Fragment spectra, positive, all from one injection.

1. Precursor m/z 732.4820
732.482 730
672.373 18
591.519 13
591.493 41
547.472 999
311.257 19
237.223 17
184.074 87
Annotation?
Level 3: PS 32:2 | C38H70NO10P | [M+H]+. Only the total of carbons and double bonds is known. Retention 4.8 min.
Annotated peaks: 547.472 C35H63O4+ (C3H8NO6P lost) | 732.482 C38H71NO10P+ (precursor)

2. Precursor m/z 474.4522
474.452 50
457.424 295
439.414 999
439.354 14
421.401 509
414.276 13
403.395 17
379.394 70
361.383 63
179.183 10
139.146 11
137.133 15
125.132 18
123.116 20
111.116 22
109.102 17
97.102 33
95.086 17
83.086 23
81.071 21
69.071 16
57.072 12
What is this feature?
The ion is C28H60NO4+. Likely class: Fatty Acyls. (p = 0.99). Retention 4.6 min.
Annotated peaks: 361.383 C26H49+ (C2H11NO4 lost) | 379.394 C26H51O+ (C2H9NO3 lost) | 421.401 C28H53O2+ (2 H2O + NH3 lost) | 439.414 C28H55O3+ (H2O + NH3 lost) | 457.424 C28H57O4+ (NH3 lost) | 474.452 C28H60NO4+ (precursor)

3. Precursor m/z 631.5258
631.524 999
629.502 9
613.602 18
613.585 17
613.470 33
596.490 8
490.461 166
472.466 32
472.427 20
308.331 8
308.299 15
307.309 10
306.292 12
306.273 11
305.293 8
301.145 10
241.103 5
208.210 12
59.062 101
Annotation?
Unassigned. Retention 4.7 min.

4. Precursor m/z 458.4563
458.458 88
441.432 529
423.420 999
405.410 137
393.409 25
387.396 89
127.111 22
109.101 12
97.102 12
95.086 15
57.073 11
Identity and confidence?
The ion is C28H60NO3+. (p = 1.00). Retention 5.0 min.
Annotated peaks: 387.396 C28H51+ (H9NO3 lost) | 405.410 C28H53O+ (2 H2O + NH3 lost) | 423.420 C28H55O2+ (H2O + NH3 lost) | 441.432 C28H57O3+ (NH3 lost) | 458.458 C28H60NO3+ (precursor)

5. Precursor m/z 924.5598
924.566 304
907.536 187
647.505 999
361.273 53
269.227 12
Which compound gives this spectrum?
The ion is C49H83NO13P+. Likely class: Glycerophospholipids. (p = 1.00). Retention 4.8 min.
Annotated peaks: 361.273 C23H37O3+ | 907.536 C49H80O13P+ (NH3 lost) | 924.566 C49H83NO13P+ (precursor)

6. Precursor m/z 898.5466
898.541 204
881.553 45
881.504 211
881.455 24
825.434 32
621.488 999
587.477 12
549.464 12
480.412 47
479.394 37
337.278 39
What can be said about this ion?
The ion is best explained as C47H81NO13P+. Retention 4.5 min.

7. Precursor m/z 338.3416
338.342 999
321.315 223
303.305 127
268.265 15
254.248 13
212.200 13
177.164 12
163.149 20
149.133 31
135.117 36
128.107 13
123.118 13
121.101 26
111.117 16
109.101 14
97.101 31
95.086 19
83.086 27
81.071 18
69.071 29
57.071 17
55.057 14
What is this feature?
The ion is C22H44NO+. Likely class: Fatty Acyls. (p = 1.00). Retention 4.6 min.
Annotated peaks: 95.086 C7H11+ | 97.101 C7H13+ | 109.101 C8H13+ | 111.117 C8H15+ | 121.101 C9H13+ | 128.107 C7H14NO+ | 135.117 C10H15+ | 149.133 C11H17+ (C11H27NO lost) | 177.164 C13H21+ (C9H23NO lost) | 212.200 C13H26NO+ (C9H18 lost) | 254.248 C16H32NO+ (C6H12 lost) | 303.305 C22H39+ (H2O + NH3 lost) | 321.315 C22H41O+ (NH3 lost) | 338.342 C22H44NO+ (precursor)

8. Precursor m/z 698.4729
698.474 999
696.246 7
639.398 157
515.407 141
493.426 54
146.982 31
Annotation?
Likely formula C36H70NO8P ([M+Na]+, ion C36H70NNaO8P+). Likely class: Glycerophospholipids. (p = 0.96). Retention 4.8 min.
Annotated peaks: 146.982 C2H5NaO4P+ | 493.426 C31H57O4+ | 639.398 C33H61NaO8P+ (C3H9N lost) | 698.474 C36H70NNaO8P+ (precursor)

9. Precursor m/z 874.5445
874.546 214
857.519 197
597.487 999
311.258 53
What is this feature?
Likely formula C45H77O13P ([M+NH4]+, ion C45H81NO13P+). Likely class: Glycerophospholipids. (p = 0.97). Retention 4.7 min.
Annotated peaks: 311.258 C19H35O3+ | 857.519 C45H78O13P+ (NH3 lost) | 874.546 C45H81NO13P+ (precursor)

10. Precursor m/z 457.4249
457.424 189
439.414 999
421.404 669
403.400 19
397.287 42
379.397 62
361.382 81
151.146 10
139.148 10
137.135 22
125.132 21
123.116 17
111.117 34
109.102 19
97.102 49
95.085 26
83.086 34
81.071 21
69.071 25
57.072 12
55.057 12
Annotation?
The ion is C28H57O4+. Likely class: Fatty Acyls. (p = 1.00). Retention 4.6 min.
Annotated peaks: 97.102 C7H13+ | 361.382 C26H49+ (C2H8O4 lost) | 421.404 C28H53O2+ (2 H2O lost) | 439.414 C28H55O3+ (H2O lost) | 457.424 C28H57O4+ (precursor)

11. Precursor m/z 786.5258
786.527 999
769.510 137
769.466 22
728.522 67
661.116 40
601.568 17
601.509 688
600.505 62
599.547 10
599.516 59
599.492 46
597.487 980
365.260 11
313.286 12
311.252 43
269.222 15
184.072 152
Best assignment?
Lipid: PG 36:5 (C42H73O10P, [M+NH4]+). Retention 4.9 min.
Annotated peaks: 599.516 C36H72O4P+ (C6H5NO6 lost) | 728.522 C40H75NO8P+ (C2H2O2 lost) | 786.527 C42H77NO10P+ (precursor)

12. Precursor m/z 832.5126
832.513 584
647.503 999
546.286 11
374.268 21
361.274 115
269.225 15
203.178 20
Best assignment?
PS 40:8, C46H74NO10P, [M+H]+; phosphatidylserine by its class-specific fragments. Retention 4.8 min.
Annotated peaks: 361.274 C23H37O3+ | 832.513 C46H75NO10P+ (precursor)

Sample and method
Organism: Aedes albopictus
Study design: Aedes albopictus were reared under short-day (diapause-inducing) or long-day (diapause-averting) photoperiod. Eggs were snap-frozen 11 days after oviposition. The study compares metabolomic and lipidomic profiles of diapausing and non-diapausing eggs.
Method: QTOF positive mode
Material: eggs
Treatment: short day photoperiod (8h light:16h dark), diapause
Time: 11 days post-oviposition
Dataset: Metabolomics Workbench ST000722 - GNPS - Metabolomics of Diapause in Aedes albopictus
Keywords: Metabolomics Workbench, ST000722, MS analysis
